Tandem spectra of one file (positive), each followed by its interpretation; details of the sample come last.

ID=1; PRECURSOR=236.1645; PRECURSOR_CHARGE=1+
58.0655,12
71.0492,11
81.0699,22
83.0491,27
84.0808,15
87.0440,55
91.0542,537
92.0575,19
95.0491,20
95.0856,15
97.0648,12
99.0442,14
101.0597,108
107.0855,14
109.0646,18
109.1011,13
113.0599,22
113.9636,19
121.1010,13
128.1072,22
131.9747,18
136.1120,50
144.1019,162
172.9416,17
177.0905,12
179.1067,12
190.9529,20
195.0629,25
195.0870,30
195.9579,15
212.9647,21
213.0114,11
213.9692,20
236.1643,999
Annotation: Composition C14H22NO2+; not identified further. (p = 0.99). RT 1.1 min.
Ranked candidates for C14H22NO2 [M]+: 0.17 C[N+](C)(CCCCC(=O)O)Cc1ccccc1 (in silico); 0.83 something else
Peak formulas, by exact mass: 81.0699 = C6H9+; 83.0491 = C5H7O+; 87.0440 = C4H7O2+; 91.0542 = C7H7+; 101.0597 = C5H9O2+; 113.0599 = C6H9O2+; 128.1072 = C7H14NO+; 136.1120 = C9H14N+; 144.1019 = C7H14NO2+ (C7H8 lost); 236.1643 = C14H22NO2+ precursor

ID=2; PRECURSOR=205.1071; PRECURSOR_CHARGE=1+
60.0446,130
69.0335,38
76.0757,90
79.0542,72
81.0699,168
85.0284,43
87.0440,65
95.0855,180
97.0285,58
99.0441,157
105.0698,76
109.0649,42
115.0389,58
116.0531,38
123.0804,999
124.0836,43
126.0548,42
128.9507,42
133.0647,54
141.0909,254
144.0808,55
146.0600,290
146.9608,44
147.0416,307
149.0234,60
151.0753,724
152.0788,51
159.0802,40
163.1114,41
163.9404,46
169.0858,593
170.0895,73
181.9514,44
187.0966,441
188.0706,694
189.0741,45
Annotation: Ion C9H17O5+, likely [M+H]+ of C9H16O5; structure open. (p = 0.97). RT 1.1 min.
Ranked candidates for C9H16O5 [M+H]+: 0.13 4-hydroxynonanedioic acid, O=C(O)CCCCC(O)CCC(=O)O; 0.87 something else
Peak formulas, by exact mass: 79.0542 = C6H7+; 81.0699 = C6H9+; 85.0284 = C4H5O2+; 87.0440 = C4H7O2+; 95.0855 = C7H11+; 97.0285 = C5H5O2+; 99.0441 = C5H7O2+; 105.0698 = C8H9+; 109.0649 = C7H9O+ (C2H8O4 lost); 115.0389 = C5H7O3+ (C4H10O2 lost); 123.0804 = C8H11O+ (CH6O4 lost); 133.0647 = C9H9O+ (H8O4 lost); 141.0909 = C8H13O2+ (CH2O2 + H2O lost); 151.0753 = C9H11O2+ (3 H2O lost); 169.0858 = C9H13O3+ (2 H2O lost); 187.0966 = C9H15O4+ (H2O lost)

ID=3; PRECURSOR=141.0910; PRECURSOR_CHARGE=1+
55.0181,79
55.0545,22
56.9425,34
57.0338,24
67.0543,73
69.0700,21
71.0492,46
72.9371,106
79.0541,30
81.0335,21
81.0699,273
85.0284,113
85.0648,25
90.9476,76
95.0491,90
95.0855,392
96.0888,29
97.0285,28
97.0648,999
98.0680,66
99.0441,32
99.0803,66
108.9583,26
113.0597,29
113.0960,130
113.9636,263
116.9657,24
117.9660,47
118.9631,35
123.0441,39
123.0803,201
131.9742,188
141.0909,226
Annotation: Composition C8H13O2+; not identified further. (p = 1.00). RT 1.1 min.
Ranked candidates: 0.08 3-(oxan-2-yl)propanoic acid, O=C(O)CCC1CCCCO1 as [M+H-H2O]+; 0.08 Dimedone, CC1(C)CC(=O)CC(=O)C1 as [M+H]+; 0.06 5-(1-hydroxy-2-methylpropyl)oxolan-2-one, CC(C)C(O)C1CCC(=O)O1 as [M+H-H2O]+; 0.78 something else
Peak formulas, by exact mass: 55.0181 = C3H3O+ (C5H10O lost); 67.0543 = C5H7+ (C3H6O2 lost); 71.0492 = C4H7O+ (C4H6O lost); 81.0699 = C6H9+ (C2H4O2 lost); 85.0284 = C4H5O2+ (C4H8 lost); 95.0491 = C6H7O+ (C2H6O lost); 95.0855 = C7H11+ (CH2O2 lost); 97.0648 = C6H9O+ (C2H4O lost); 99.0803 = C6H11O+ (C2H2O lost); 113.0960 = C7H13O+ (CO lost); 123.0803 = C8H11O+ (H2O lost); 141.0909 = C8H13O2+ precursor

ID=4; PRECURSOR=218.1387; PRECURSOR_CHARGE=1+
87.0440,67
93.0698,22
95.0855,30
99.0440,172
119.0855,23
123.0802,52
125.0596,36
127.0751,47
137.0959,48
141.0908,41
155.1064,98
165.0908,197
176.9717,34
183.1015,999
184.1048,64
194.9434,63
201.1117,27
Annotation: Ion C10H20NO4+, likely [M+NH4]+ of C10H16O4; structure open. (p = 0.98). RT 1.1 min.
Ranked candidates for C10H16O4 [M+NH4]+: 0.18 6,9-dioxo-decanoic acid, CC(=O)CCC(=O)CCCCC(=O)O; 0.82 something else
Peak formulas, by exact mass: 87.0440 = C4H7O2+; 99.0440 = C5H7O2+; 123.0802 = C8H11O+ (C2H9NO3 lost); 127.0751 = C7H11O2+ (C3H9NO2 lost); 137.0959 = C9H13O+ (CH7NO3 lost); 141.0908 = C8H13O2+ (C2H7NO2 lost); 155.1064 = C9H15O2+ (CH5NO2 lost); 165.0908 = C10H13O2+ (2 H2O + NH3 lost); 183.1015 = C10H15O3+ (H2O + NH3 lost)

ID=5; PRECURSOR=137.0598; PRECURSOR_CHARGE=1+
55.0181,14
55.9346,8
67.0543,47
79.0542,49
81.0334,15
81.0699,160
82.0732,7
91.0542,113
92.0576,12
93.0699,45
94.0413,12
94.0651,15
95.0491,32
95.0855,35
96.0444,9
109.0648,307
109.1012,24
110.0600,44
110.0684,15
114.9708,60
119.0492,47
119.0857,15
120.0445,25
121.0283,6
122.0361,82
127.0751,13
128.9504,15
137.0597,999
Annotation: Composition C8H9O2+; not identified further. (p = 1.00). RT 1.1 min.
Peak formulas, by exact mass: 55.0181 = C3H3O+ (C5H6O lost); 67.0543 = C5H7+ (C3H2O2 lost); 79.0542 = C6H7+ (C2H2O2 lost); 81.0334 = C5H5O+ (C3H4O lost); 81.0699 = C6H9+ (C2O2 lost); 91.0542 = C7H7+ (CH2O2 lost); 93.0699 = C7H9+ (CO2 lost); 95.0491 = C6H7O+ (C2H2O lost); 109.0648 = C7H9O+ (CO lost); 119.0492 = C8H7O+ (H2O lost); 122.0361 = C7H6O2+•; 137.0597 = C8H9O2+ precursor

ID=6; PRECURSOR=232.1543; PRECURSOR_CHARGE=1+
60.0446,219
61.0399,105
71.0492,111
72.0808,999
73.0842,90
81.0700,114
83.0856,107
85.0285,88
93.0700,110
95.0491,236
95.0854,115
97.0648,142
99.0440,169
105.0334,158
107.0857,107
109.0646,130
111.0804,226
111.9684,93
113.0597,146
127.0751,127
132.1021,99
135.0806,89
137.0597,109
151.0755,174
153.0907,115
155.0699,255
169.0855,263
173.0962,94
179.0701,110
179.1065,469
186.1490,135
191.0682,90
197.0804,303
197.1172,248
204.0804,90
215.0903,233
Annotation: Composition C11H22NO4+; not identified further. (p = 0.99). RT 1.2 min.
Peak formulas, by exact mass: 71.0492 = C4H7O+; 81.0700 = C6H9+; 83.0856 = C6H11+; 85.0285 = C4H5O2+; 93.0700 = C7H9+; 95.0491 = C6H7O+; 95.0854 = C7H11+; 97.0648 = C6H9O+; 99.0440 = C5H7O2+; 105.0334 = C7H5O+; 107.0857 = C8H11+; 109.0646 = C7H9O+; 111.0804 = C7H11O+; 113.0597 = C6H9O2+; 127.0751 = C7H11O2+; 135.0806 = C9H11O+ (C2H11NO3 lost); 137.0597 = C8H9O2+ (C3H13NO2 lost); 151.0755 = C9H11O2+ (C2H11NO2 lost); 153.0907 = C9H13O2+ (C2H9NO2 lost); 155.0699 = C8H11O3+ (C3H11NO lost); 169.0855 = C9H13O3+ (C2H9NO lost); 179.1065 = C11H15O2+ (2 H2O + NH3 lost); 186.1490 = C10H20NO2+ (CH2O2 lost); 197.1172 = C11H17O3+ (H2O + NH3 lost)

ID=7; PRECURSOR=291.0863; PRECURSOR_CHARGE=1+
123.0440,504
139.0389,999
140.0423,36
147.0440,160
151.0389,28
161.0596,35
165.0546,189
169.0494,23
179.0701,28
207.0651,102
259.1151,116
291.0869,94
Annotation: Neutral formula C15H14O6 ([M+H]+); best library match epicatechin, SMILES Oc1cc(O)c2c(c1)OC(c1ccc(O)c(O)c1)C(O)C2. The spectrum does not separate it from 3`,4,4`,5,7-Pentahydroxyflavan (Oc1cc(O)c2c(c1)OC(c1ccc(O)c(O)c1)CC2O). RT 1.2 min.
Peak formulas, by exact mass: 123.0440 = C7H7O2+; 139.0389 = C7H7O3+; 147.0440 = C9H7O2+; 151.0389 = C8H7O3+; 161.0596 = C10H9O2+; 165.0546 = C9H9O3+; 169.0494 = C8H9O4+; 179.0701 = C10H11O3+; 207.0651 = C11H11O4+ (C4H4O2 lost); 291.0869 = C15H15O6+ precursor

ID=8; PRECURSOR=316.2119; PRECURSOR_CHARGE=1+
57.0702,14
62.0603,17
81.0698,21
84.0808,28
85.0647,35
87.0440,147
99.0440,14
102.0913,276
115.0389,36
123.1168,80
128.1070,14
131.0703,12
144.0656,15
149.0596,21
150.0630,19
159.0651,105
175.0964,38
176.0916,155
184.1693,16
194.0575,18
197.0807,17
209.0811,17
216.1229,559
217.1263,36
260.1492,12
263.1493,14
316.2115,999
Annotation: Ion C16H30NO5+, likely [M+H]+ of C16H29NO5; structure open. (p = 0.98). RT 1.2 min.
Ranked candidates for C16H29NO5 [M+H]+: 0.49 COC(=O)CCC(=O)OCCN1C(C)(C)CC(O)CC1(C)C; 0.06 C=C(CC(=O)OC)OOCCN1C(C)(C)CC(O)CC1(C)C; 0.03 COC(=O)CCC(=O)OCCN1C(C)(C)CCC(O)C1(C)C; 0.42 something else
Peak formulas, by exact mass: 84.0808 = C5H10N+; 85.0647 = C5H9O+; 87.0440 = C4H7O2+; 102.0913 = C5H12NO+; 115.0389 = C5H7O3+; 123.1168 = C9H15+; 159.0651 = C7H11O4+; 175.0964 = C8H15O4+; 176.0916 = C7H14NO4+; 216.1229 = C10H18NO4+; 316.2115 = C16H30NO5+ precursor

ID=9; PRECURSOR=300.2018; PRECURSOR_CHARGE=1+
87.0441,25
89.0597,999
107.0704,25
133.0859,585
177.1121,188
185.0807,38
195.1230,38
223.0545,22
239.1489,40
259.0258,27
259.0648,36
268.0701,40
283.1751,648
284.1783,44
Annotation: [M+NH4]+ of C12H26O7: Hexaethylene glycol, OCCOCCOCCOCCOCCOCCO. Class: Organooxygen compounds. (p = 0.94). RT 1.2 min.
Ranked candidates for C12H26O7 [M+NH4]+: 0.94 Hexaethylene glycol, OCCOCCOCCOCCOCCOCCO; 0.06 something else
Peak formulas, by exact mass: 89.0597 = C4H9O2+ (*CCOCCO); 133.0859 = C6H13O3+ (*CCOCCOCCO); 283.1751 = C12H27O7+ (NH3 lost)

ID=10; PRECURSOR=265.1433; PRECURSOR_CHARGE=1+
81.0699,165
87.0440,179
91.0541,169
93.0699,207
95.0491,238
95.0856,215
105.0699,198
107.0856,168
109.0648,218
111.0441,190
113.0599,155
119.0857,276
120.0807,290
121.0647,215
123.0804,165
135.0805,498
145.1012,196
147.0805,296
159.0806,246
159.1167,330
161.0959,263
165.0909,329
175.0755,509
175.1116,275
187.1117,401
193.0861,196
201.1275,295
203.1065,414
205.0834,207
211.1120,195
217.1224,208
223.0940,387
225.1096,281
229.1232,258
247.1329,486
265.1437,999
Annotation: Precursor ion composition C15H21O4+; no structure assigned. RT 1.2 min.
Peak formulas, by exact mass: 81.0699 = C6H9+; 87.0440 = C4H7O2+; 91.0541 = C7H7+; 93.0699 = C7H9+; 95.0491 = C6H7O+; 95.0856 = C7H11+; 105.0699 = C8H9+; 107.0856 = C8H11+; 109.0648 = C7H9O+; 111.0441 = C6H7O2+; 113.0599 = C6H9O2+; 119.0857 = C9H11+; 121.0647 = C8H9O+; 123.0804 = C8H11O+; 135.0805 = C9H11O+; 145.1012 = C11H13+; 147.0805 = C10H11O+; 159.0806 = C11H11O+; 159.1167 = C12H15+; 161.0959 = C11H13O+; 165.0909 = C10H13O2+; 175.0755 = C11H11O2+ (C4H10O2 lost); 175.1116 = C12H15O+ (C3H6O3 lost); 187.1117 = C13H15O+ (C2H6O3 lost); 193.0861 = C11H13O3+ (C4H8O lost); 201.1275 = C14H17O+ (CH2O2 + H2O lost); 203.1065 = C13H15O2+ (C2H6O2 lost); 211.1120 = C15H15O+ (3 H2O lost); 217.1224 = C14H17O2+ (CH4O2 lost); 229.1232 = C15H17O2+ (2 H2O lost); 247.1329 = C15H19O3+ (H2O lost); 265.1437 = C15H21O4+ precursor

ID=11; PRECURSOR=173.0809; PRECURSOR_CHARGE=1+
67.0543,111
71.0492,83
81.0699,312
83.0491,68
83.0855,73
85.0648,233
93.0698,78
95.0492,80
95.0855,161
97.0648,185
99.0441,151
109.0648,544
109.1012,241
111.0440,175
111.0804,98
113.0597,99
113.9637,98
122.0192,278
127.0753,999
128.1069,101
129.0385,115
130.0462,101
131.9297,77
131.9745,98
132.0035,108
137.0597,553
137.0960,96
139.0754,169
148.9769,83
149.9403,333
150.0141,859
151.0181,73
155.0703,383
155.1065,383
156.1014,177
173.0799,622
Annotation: Composition C8H13O4+; not identified further. (p = 0.99). RT 1.2 min.
Peak formulas, by exact mass: 67.0543 = C5H7+; 71.0492 = C4H7O+; 81.0699 = C6H9+ (C2H4O4 lost); 83.0491 = C5H7O+ (C3H6O3 lost); 83.0855 = C6H11+ (C2H2O4 lost); 85.0648 = C5H9O+ (C3H4O3 lost); 93.0698 = C7H9+ (CH4O4 lost); 95.0492 = C6H7O+ (C2H6O3 lost); 95.0855 = C7H11+ (CH2O4 lost); 97.0648 = C6H9O+ (C2H4O3 lost); 99.0441 = C5H7O2+ (C3H6O2 lost); 109.0648 = C7H9O+ (CH2O2 + H2O lost); 111.0440 = C6H7O2+ (C2H6O2 lost); 111.0804 = C7H11O+ (CH2O3 lost); 113.0597 = C6H9O2+ (C2H4O2 lost); 127.0753 = C7H11O2+ (CH2O2 lost); 137.0597 = C8H9O2+ (2 H2O lost); 155.0703 = C8H11O3+ (H2O lost); 173.0799 = C8H13O4+ precursor

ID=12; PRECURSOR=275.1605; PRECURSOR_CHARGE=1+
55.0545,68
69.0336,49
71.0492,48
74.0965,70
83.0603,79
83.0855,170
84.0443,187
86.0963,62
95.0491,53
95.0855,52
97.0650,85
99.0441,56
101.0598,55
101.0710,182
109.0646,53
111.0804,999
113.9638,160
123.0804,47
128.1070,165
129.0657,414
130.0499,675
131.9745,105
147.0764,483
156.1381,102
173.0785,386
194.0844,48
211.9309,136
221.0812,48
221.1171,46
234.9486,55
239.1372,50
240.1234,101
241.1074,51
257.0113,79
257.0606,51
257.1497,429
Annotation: Ion C12H23N2O5+, likely [M+H]+ of C12H22N2O5; structure open. Class: Carboxylic acids and derivatives. (p = 0.95). RT 1.3 min.
Ranked candidates for C12H22N2O5 [M+H]+: 0.10 N(2)-(3-hydroxy-3-methylhexanoyl)-glutamine, CCCC(C)(O)CC(=O)NC(CCC(N)=O)C(=O)O; 0.03 5-amino-2-(3-hydroxyheptanoylamino)-5-oxopentanoic acid, CCCCC(O)CC(=O)NC(CCC(N)=O)C(=O)O (in silico); 0.87 something else
Peak formulas, by exact mass: 55.0545 = C4H7+; 69.0336 = C4H5O+; 71.0492 = C4H7O+; 74.0965 = C4H12N+; 83.0603 = C4H7N2+; 83.0855 = C6H11+; 84.0443 = C4H6NO+; 86.0963 = C5H12N+; 95.0491 = C6H7O+; 95.0855 = C7H11+; 97.0650 = C6H9O+; 99.0441 = C5H7O2+; 101.0598 = C5H9O2+; 101.0710 = C4H9N2O+; 109.0646 = C7H9O+; 111.0804 = C7H11O+; 123.0804 = C8H11O+; 128.1070 = C7H14NO+; 129.0657 = C5H9N2O2+; 130.0499 = C5H8NO3+; 147.0764 = C5H11N2O3+; 156.1381 = C9H18NO+; 240.1234 = C12H18NO4+ (H2O + NH3 lost); 257.1497 = C12H21N2O4+ (H2O lost)

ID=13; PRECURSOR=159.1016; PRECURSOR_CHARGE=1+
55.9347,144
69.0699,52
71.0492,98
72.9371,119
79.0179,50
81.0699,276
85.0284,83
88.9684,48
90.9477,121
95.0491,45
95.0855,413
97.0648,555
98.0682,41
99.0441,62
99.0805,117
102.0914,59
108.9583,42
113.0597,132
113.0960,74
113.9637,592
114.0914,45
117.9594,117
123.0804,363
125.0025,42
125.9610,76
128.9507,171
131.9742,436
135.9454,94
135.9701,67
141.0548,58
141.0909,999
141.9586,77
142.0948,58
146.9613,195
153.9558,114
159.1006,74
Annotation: Ion C8H15O3+, likely [M+H]+ of C8H14O3; structure open. (p = 0.96). RT 1.3 min.
Peak formulas, by exact mass: 69.0699 = C5H9+ (C3H6O3 lost); 71.0492 = C4H7O+ (C4H8O2 lost); 79.0179 = C5H3O+ (C3H12O2 lost); 81.0699 = C6H9+ (C2H6O3 lost); 85.0284 = C4H5O2+ (C4H10O lost); 95.0491 = C6H7O+ (C2H8O2 lost); 95.0855 = C7H11+ (CH2O2 + H2O lost); 97.0648 = C6H9O+ (C2H6O2 lost); 99.0441 = C5H7O2+ (C3H8O lost); 99.0805 = C6H11O+ (C2H4O2 lost); 113.0597 = C6H9O2+ (C2H6O lost); 113.0960 = C7H13O+ (CH2O2 lost); 123.0804 = C8H11O+ (2 H2O lost); 141.0909 = C8H13O2+ (H2O lost); 159.1006 = C8H15O3+ precursor

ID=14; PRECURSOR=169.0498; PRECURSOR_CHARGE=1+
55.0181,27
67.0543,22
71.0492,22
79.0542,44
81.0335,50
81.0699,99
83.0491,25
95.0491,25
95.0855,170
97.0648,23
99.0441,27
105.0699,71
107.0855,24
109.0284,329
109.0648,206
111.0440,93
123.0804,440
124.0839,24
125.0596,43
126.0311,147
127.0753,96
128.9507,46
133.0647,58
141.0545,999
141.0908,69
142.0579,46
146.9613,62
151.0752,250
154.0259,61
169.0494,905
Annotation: Ion C8H9O4+, likely [M+H]+ of C8H8O4; structure open. (p = 0.98). RT 1.3 min.
Ranked candidates for C8H8O4 [M+H]+: 0.18 2,6-Dimethoxyquinone, COC1=CC(=O)C=C(OC)C1=O; 0.14 2,5-Dimethoxy-1,4-benzoquinone, COC1=CC(=O)C(OC)=CC1=O; 0.05 4,5-dimethoxycyclohexa-3,5-diene-1,2-dione, COC1=CC(=O)C(=O)C=C1OC; 0.04 3,5-dimethoxycyclohexa-3,5-diene-1,2-dione, COC1=CC(=O)C(=O)C(OC)=C1; 0.59 something else
Peak formulas, by exact mass: 79.0542 = C6H7+ (C2H2O4 lost); 81.0335 = C5H5O+ (C3H4O3 lost); 81.0699 = C6H9+ (C2O4 lost); 109.0284 = C6H5O2+ (C2H4O2 lost); 111.0440 = C6H7O2+ (C2H2O2 lost); 125.0596 = C7H9O2+ (CO2 lost); 126.0311 = C6H6O3+•; 141.0545 = C7H9O3+ (CO lost); 169.0494 = C8H9O4+ precursor

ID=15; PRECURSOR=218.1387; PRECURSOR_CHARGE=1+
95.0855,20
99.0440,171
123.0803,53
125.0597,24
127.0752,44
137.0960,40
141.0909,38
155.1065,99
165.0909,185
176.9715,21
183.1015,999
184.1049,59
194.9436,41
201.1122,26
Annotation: Composition C10H20NO4+; not identified further. (p = 1.00). RT 1.3 min.
Peak formulas, by exact mass: 99.0440 = C5H7O2+; 123.0803 = C8H11O+ (C2H9NO3 lost); 127.0752 = C7H11O2+ (C3H9NO2 lost); 155.1065 = C9H15O2+ (CH5NO2 lost); 165.0909 = C10H13O2+ (2 H2O + NH3 lost); 183.1015 = C10H15O3+ (H2O + NH3 lost)

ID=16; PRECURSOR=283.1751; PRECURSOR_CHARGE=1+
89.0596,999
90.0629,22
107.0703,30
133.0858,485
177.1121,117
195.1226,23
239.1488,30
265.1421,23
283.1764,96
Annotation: Hexaethylene glycol, C12H26O7, [M+H]+, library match (level 2). SMILES C(COCCOCCOCCOCCO)OCCO. RT 1.3 min.
Peak formulas, by exact mass: 89.0596 = C4H9O2+ (*CCOCCO); 133.0858 = C6H13O3+ (*CCOCCOCCO); 177.1121 = C8H17O4+ (*CCOCCOCCOCCO); 195.1226 = C8H19O5+ (*OCCOCCOCCOCCO); 239.1488 = C10H23O6+ (C2H4O lost); 283.1764 = C12H27O7+ precursor

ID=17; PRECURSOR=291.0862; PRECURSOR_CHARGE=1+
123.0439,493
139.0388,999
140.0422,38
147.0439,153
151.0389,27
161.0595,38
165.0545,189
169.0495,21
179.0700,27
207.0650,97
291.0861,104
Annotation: [M+H]+, C15H14O6, OC1Cc2c(O)cc(O)cc2OC1c1ccc(O)c(O)c1, epicatechin [level 2] Alternative with the same formula: 3`,4,4`,5,7-Pentahydroxyflavan (Oc1cc(O)c2c(c1)OC(c1ccc(O)c(O)c1)CC2O). RT 1.3 min.
Peak formulas, by exact mass: 123.0439 = C7H7O2+; 139.0388 = C7H7O3+; 147.0439 = C9H7O2+; 151.0389 = C8H7O3+; 161.0595 = C10H9O2+; 165.0545 = C9H9O3+; 169.0495 = C8H9O4+; 179.0700 = C10H11O3+; 207.0650 = C11H11O4+ (C4H4O2 lost); 291.0861 = C15H15O6+ precursor

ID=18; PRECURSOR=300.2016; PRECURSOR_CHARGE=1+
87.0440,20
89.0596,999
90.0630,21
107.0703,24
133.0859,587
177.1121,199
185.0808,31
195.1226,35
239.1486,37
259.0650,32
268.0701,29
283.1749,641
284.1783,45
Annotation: [M+NH4]+ of C12H26O7: Hexaethylene glycol, OCCOCCOCCOCCOCCOCCO. (p = 0.94). RT 1.4 min.
Ranked candidates for C12H26O7 [M+NH4]+: 0.94 Hexaethylene glycol, OCCOCCOCCOCCOCCOCCO; 0.06 something else
Peak formulas, by exact mass: 89.0596 = C4H9O2+ (*CCOCCO); 133.0859 = C6H13O3+ (*CCOCCOCCO); 283.1749 = C12H27O7+ (NH3 lost)

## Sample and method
Source given for the study: built environment
Acquired on: Q Exactive
Run details: extract: 50% ethanol; setting: teaching building; surface location: building_door_handle; method: C18 positive ESI Q Exactive Plus; material: metal surface swab
Project: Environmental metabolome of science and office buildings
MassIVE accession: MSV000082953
